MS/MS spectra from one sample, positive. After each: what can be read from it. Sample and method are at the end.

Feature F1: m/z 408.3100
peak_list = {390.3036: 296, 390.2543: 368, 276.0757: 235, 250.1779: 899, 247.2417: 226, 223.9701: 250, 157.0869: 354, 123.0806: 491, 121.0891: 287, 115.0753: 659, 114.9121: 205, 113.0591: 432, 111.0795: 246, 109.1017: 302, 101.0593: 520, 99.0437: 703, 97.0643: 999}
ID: The ion is C24H42NO4+. (p = 0.96). Observed at 624 s.
Fragment ions: 97.0643 = C6H9O+ | 99.0437 = C5H7O2+ | 101.0593 = C5H9O2+ | 109.1017 = C8H13+ | 111.0795 = C7H11O+ | 113.0591 = C6H9O2+ | 115.0753 = C6H11O2+ | 121.0891 = C8H11N+• | 123.0806 = C8H11O+ | 247.2417 = C18H31+

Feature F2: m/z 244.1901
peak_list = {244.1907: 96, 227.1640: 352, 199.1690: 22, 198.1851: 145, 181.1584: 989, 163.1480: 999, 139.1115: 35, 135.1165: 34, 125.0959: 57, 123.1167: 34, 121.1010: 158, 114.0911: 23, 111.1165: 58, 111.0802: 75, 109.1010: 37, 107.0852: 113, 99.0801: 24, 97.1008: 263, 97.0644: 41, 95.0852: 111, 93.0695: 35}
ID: The ion is C13H26NO3+. (p = 1.00). Observed at 624 s.
Fragment ions: 95.0852 = C7H11+ | 97.0644 = C6H9O+ | 97.1008 = C7H13+ | 107.0852 = C8H11+ | 111.0802 = C7H11O+ | 111.1165 = C8H15+ | 121.1010 = C9H13+ | 125.0959 = C8H13O+ | 163.1480 = C12H19+ | 181.1584 = C12H21O+ | 198.1851 = C12H24NO+ | 227.1640 = C13H23O3+ | 244.1907 = precursor

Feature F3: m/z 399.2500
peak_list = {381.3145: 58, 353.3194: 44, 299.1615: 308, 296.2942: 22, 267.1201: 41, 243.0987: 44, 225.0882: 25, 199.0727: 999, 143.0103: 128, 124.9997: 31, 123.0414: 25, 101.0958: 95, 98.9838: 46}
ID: Tentative: Tri(butoxyethyl)phosphate (C18H39O7P, [M+H]+), CCCCOCCOP(=O)(OCCOCCCC)OCCOCCCC, or a close isomer. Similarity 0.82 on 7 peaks. Observed at 639 s.
Fragment ions: 98.9838 = H4O4P+ | 101.0958 = C6H13O+ | 124.9997 = C2H6O4P+ | 143.0103 = C2H8O5P+ | 199.0727 = C6H16O5P+ | 225.0882 = C8H18O5P+ | 243.0987 = C8H20O6P+ | 299.1615 = C12H28O6P+

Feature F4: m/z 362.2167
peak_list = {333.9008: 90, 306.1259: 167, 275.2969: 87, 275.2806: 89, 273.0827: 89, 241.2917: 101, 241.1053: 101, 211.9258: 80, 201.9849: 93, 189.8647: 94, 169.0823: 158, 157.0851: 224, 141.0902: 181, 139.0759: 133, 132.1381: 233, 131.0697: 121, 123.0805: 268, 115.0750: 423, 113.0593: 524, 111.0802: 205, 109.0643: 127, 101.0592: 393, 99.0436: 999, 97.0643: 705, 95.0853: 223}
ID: The ion is C17H32NO7+. (p = 0.97). Observed at 632 s.
Fragment ions: 95.0853 = C7H11+ | 97.0643 = C6H9O+ | 99.0436 = C5H7O2+ | 101.0592 = C5H9O2+ | 109.0643 = C7H9O+ | 111.0802 = C7H11O+ | 113.0593 = C6H9O2+ | 115.0750 = C6H11O2+ | 123.0805 = C8H11O+ | 131.0697 = C6H11O3+ | 139.0759 = C8H11O2+ | 141.0902 = C8H13O2+ | 157.0851 = C8H13O3+

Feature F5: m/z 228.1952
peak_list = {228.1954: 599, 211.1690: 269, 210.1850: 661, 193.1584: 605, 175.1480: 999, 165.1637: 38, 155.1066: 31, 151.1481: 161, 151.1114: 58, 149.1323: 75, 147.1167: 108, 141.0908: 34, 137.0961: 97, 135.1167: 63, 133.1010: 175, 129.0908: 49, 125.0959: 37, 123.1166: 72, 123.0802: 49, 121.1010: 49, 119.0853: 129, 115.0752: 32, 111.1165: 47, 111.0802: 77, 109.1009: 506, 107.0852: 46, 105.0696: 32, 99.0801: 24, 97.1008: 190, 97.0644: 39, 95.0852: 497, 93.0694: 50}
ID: The ion is C13H26NO2+. Class: Fatty Acyls. (p = 1.00). Observed at 623 s.
Fragment ions: 93.0694 = C7H9+ | 95.0852 = C7H11+ | 97.1008 = C7H13+ | 107.0852 = C8H11+ | 109.1009 = C8H13+ | 111.0802 = C7H11O+ | 111.1165 = C8H15+ | 119.0853 = C9H11+ | 121.1010 = C9H13+ | 123.0802 = C8H11O+ | 123.1166 = C9H15+ | 129.0908 = C7H13O2+ | 133.1010 = C10H13+ | 135.1167 = C10H15+ | 147.1167 = C11H15+ | 149.1323 = C11H17+ | 151.1114 = C10H15O+ | 151.1481 = C11H19+ | 175.1480 = C13H19+ | 193.1584 = C13H21O+ | 210.1850 = C13H24NO+ | 211.1690 = C13H23O2+ | 228.1954 = precursor

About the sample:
MS platform: LTQ Velos ETD
Preparation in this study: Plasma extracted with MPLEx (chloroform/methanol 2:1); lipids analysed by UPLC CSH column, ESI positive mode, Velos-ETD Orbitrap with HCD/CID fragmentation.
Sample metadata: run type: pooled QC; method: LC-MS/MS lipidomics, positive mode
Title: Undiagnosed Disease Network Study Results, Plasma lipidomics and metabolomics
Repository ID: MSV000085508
